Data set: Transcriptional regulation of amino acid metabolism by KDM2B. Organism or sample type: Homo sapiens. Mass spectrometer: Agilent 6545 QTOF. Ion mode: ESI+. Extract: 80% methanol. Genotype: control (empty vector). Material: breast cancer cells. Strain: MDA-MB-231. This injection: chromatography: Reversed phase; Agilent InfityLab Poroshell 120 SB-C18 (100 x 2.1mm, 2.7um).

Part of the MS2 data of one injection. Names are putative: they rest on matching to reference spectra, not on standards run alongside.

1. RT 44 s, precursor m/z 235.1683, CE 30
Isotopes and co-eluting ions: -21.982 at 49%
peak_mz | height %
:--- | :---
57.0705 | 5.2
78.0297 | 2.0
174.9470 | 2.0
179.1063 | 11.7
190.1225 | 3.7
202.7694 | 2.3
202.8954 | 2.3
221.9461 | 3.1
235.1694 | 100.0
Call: Ion C15H23O2+, likely [M+H]+ of C15H22O2; structure open.
Chance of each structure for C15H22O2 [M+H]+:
  33% 3,5-Ditert-butyl-4-hydroxybenzaldehyde, CC(C)(C)c1cc(C=O)cc(C(C)(C)C)c1O
  6% 3,5-Di-tert-butylsalicylaldehyde, CC(C)(C)c1cc(C=O)c(O)c(C(C)(C)C)c1
  61% other
Peaks:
  m/z 235.1694 precursor
  m/z 179.1063 C11H15O2+ (C4H8 lost)
  m/z 57.0705 C4H9+

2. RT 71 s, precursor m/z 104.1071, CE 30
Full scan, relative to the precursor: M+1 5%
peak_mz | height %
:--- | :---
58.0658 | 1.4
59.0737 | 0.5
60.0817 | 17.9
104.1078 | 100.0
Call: Composition C5H14NO+; not identified further. Class: Organonitrogen compounds. May be an in-source fragment.
Peaks:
  m/z 104.1078 precursor
  m/z 60.0817 C3H10N+ (C2H4O lost)
  m/z 58.0658 C3H8N+ (C2H6O lost)

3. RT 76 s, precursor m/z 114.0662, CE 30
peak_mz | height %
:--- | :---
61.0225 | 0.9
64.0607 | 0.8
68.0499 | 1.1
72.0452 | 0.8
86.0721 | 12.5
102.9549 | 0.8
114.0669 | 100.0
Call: Composition C4H8N3O+; not identified further. Class: Carboxylic acids and derivatives. May be an in-source fragment.
Peaks:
  m/z 114.0669 precursor
  m/z 86.0721 C3H8N3+ (CO lost)
  m/z 72.0452 C3H6NO+ (CH2N2 lost)

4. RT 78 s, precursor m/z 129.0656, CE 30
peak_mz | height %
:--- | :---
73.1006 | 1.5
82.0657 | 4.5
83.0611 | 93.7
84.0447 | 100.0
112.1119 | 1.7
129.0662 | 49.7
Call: Composition C5H9N2O2+; not identified further. Class: Carboxylic acids and derivatives.
Chance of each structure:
  30% Glutamine, NC(=O)CCC(N)C(=O)O as [M+H-H2O]+
  13% 5-amino-3,4-dihydro-2H-pyrrole-2-carboxylic acid, NC1=NC(C(=O)O)CC1 as [M+H]+
  5% 2-Amino-4-cyanobutanoic acid, N#CCCC(N)C(=O)O as [M+H]+
  4% pyroglutamine, NC1CCC(=O)NC1=O as [M+H]+
  48% other
Peaks:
  m/z 129.0662 precursor
  m/z 84.0447 C4H6NO+ (CH3NO lost)
  m/z 83.0611 C4H7N2+ (CH2O2 lost)

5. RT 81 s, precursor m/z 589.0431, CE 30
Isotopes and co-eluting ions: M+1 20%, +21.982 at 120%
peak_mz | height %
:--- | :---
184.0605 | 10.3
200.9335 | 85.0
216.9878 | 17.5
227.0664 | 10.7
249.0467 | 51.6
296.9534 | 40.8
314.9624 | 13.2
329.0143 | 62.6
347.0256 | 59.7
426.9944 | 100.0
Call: Uridine diphosphate glucose, C15H24N2O17P2, [M+Na]+, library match (level 2). SMILES C1(COP(=O)(O)OP(=O)(O)OC2OC(CO)C(O)C(O)C2O)OC(n2ccc(=O)[nH]c2=O)C(O)C1O No standard was run, so an isomer is possible. Compound class: Pyrimidine nucleotides.
Peaks:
  m/z 426.9944 C11H13N2O12P2+
  m/z 329.0143 C12H9O11+
  m/z 249.0467 C5H13O11+
  m/z 227.0664 C9H11N2O5+
  m/z 216.9878 C5H7NaO6P+
  m/z 184.0605 C8H10NO4+

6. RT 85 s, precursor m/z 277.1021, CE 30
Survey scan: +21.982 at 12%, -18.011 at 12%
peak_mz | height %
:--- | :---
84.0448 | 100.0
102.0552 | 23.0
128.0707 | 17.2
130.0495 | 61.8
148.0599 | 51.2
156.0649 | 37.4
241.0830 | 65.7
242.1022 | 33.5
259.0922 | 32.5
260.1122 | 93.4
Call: Ion C10H17N2O7+, likely [M+H]+ of C10H16N2O7; structure open. Class: Carboxylic acids and derivatives.
Chance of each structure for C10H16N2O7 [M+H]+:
  11% Glu-glu, NC(CCC(=O)O)C(=O)NC(CCC(=O)O)C(=O)O
  3% .gamma.-Glutamyl-L-glutamic Acid, NC(CCC(=O)NC(CCC(=O)O)C(=O)O)C(=O)O
  86% other
Peaks:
  m/z 241.0830 C10H13N2O5+ (2 H2O lost)
  m/z 130.0495 C5H8NO3+
  m/z 128.0707 C6H10NO2+
  m/z 102.0552 C4H8NO2+
  m/z 84.0448 C4H6NO+

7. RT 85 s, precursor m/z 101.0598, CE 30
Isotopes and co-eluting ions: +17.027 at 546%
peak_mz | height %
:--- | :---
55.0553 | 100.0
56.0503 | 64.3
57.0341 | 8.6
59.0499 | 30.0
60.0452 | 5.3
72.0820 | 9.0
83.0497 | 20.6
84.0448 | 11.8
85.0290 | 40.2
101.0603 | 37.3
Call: Ion C5H9O2+, likely [M+H]+ of C5H8O2; structure open.
Chance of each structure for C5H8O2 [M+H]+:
  48% 5-valerolactone, O=C1CCCCO1
  5% 4-pentenoic acid, C=CCCC(=O)O
  5% Gamma-Valerolactone, CC1CCC(=O)O1
  3% Glutaraldehyde, O=CCCCC=O
  39% other
Peaks:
  m/z 101.0603 precursor
  m/z 85.0290 C4H5O2+ (CH4 lost)
  m/z 83.0497 C5H7O+ (H2O lost)
  m/z 59.0499 C3H7O+ (C2H2O lost)
  m/z 57.0341 C3H5O+ (C2H4O lost)
  m/z 55.0553 C4H7+ (CH2O2 lost)

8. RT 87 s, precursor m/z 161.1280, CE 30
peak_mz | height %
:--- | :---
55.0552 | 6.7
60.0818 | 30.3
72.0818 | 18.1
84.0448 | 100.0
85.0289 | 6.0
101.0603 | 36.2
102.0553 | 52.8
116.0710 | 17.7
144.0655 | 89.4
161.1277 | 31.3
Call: Composition C7H17N2O2+; not identified further.
Peaks:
  m/z 161.1277 precursor
  m/z 116.0710 C5H10NO2+ (C2H7N lost)
  m/z 102.0553 C4H8NO2+ (C3H9N lost)
  m/z 101.0603 C5H9O2+ (C2H8N2 lost)
  m/z 85.0289 C4H5O2+ (C3H12N2 lost)
  m/z 84.0448 C4H6NO+ (C3H11NO lost)
  m/z 72.0818 C4H10N+ (C3H7NO2 lost)
  m/z 60.0818 C3H10N+
  m/z 55.0552 C4H7+
